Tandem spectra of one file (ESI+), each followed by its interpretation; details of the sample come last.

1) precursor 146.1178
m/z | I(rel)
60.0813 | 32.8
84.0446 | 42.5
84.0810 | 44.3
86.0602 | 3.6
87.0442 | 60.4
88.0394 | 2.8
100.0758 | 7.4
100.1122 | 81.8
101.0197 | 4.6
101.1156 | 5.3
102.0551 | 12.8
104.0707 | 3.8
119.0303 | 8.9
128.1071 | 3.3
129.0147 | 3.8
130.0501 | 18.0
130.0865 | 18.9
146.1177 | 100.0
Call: Composition C7H16NO2+; not identified further. Elutes at 15 s.
Peaks:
- 60.0813: C3H10N+ (loss of C4H6O2)
- 84.0446: C4H6NO+ (loss of C3H10O)
- 84.0810: C5H10N+ (loss of C2H6O2)
- 86.0602: C4H8NO+ (loss of C3H8O)
- 87.0442: C4H7O2+ (loss of C3H9N)
- 100.0758: C5H10NO+ (loss of C2H6O)
- 100.1122: C6H14N+ (loss of CH2O2)
- 102.0551: C4H8NO2+ (loss of C3H8)
- 104.0707: C4H10NO2+ (loss of C3H6)
- 128.1071: C7H14NO+ (loss of H2O)
- 130.0865: C6H12NO2+ (loss of CH4)
- 146.1177: precursor

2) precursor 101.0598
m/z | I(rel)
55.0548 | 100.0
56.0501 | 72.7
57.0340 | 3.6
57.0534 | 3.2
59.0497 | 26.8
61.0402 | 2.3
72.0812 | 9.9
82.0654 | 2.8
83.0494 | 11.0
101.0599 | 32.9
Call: C5H9O2+; most likely C5H8O2 as [M+H]+. No structure assigned. Elutes at 15 s.
Peaks:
- 55.0548: C4H7+ (loss of CH2O2)
- 59.0497: C3H7O+ (loss of C2H2O)
- 83.0494: C5H7O+ (loss of H2O)
- 101.0599: precursor
Ranked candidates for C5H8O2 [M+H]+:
- 5-valerolactone, O=C1CCCCO1: 25%
- 4-pentenoic acid, C=CCCC(=O)O: 5%
- Gamma-Valerolactone, CC1CCC(=O)O1: 5%
- Glutaraldehyde, O=CCCCC=O: 3%
- not listed: 62%

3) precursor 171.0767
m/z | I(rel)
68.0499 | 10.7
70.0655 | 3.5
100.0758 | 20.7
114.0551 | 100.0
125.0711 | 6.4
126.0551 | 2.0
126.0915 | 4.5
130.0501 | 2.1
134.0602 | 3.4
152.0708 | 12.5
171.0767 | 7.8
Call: C7H11N2O3+; most likely C7H10N2O3 as [M+H]+. No structure assigned. Likely class: Carboxylic acids and derivatives. Elutes at 19 s.
Peaks:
- 68.0499: C4H6N+
- 100.0758: C5H10NO+ (loss of C2HNO2)
- 114.0551: C5H8NO2+ (loss of C2H3NO)
- 125.0711: C6H9N2O+ (loss of CH2O2)
- 171.0767: precursor

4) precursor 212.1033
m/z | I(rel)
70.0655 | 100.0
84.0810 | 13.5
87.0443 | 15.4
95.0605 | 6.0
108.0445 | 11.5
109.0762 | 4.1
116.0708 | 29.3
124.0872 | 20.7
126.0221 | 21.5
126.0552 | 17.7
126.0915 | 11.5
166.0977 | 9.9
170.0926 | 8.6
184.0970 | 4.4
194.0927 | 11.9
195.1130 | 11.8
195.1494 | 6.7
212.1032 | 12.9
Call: C9H14N3O3+; most likely C9H13N3O3 as [M+H]+. No structure assigned. Likely class: Carboxylic acids and derivatives. Elutes at 19 s.
Peaks:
- 70.0655: C4H8N+
- 84.0810: C5H10N+
- 87.0443: C4H7O2+
- 95.0605: C5H7N2+
- 108.0445: C6H6NO+
- 109.0762: C6H9N2+
- 116.0708: C5H10NO2+ (loss of C4H4N2O)
- 124.0872: C6H10N3+ (loss of C3H4O3)
- 126.0552: C6H8NO2+ (loss of C3H6N2O)
- 126.0915: C7H12NO+ (loss of C2H2N2O2)
- 166.0977: C8H12N3O+ (loss of CH2O2)
- 170.0926: C7H12N3O2+ (loss of C2H2O)
- 194.0927: C9H12N3O2+ (loss of H2O)
- 212.1032: precursor

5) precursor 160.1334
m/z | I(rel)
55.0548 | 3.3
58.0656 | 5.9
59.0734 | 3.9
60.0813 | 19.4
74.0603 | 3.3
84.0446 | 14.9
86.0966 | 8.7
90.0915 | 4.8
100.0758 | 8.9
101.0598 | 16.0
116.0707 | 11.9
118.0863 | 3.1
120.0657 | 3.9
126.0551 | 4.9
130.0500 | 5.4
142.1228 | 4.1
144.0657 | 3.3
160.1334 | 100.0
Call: Composition C8H18NO2+; not identified further. Elutes at 19 s.
Peaks:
- 55.0548: C4H7+
- 58.0656: C3H8N+
- 60.0813: C3H10N+
- 74.0603: C3H8NO+ (loss of C5H10O)
- 84.0446: C4H6NO+ (loss of C4H12O)
- 86.0966: C5H12N+ (loss of C3H6O2)
- 90.0915: C4H12NO+ (loss of C4H6O)
- 100.0758: C5H10NO+ (loss of C3H8O)
- 101.0598: C5H9O2+ (loss of C3H9N)
- 116.0707: C5H10NO2+ (loss of C3H8)
- 118.0863: C5H12NO2+ (loss of C3H6)
- 142.1228: C8H16NO+ (loss of H2O)
- 160.1334: precursor

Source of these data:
Sample origin: Mus musculus
MS platform: Q Exactive
Method: C18 positive mode DDA Q Exactive
Material: feces
Study: Maternal Infant Mouse Antibiotics
MassIVE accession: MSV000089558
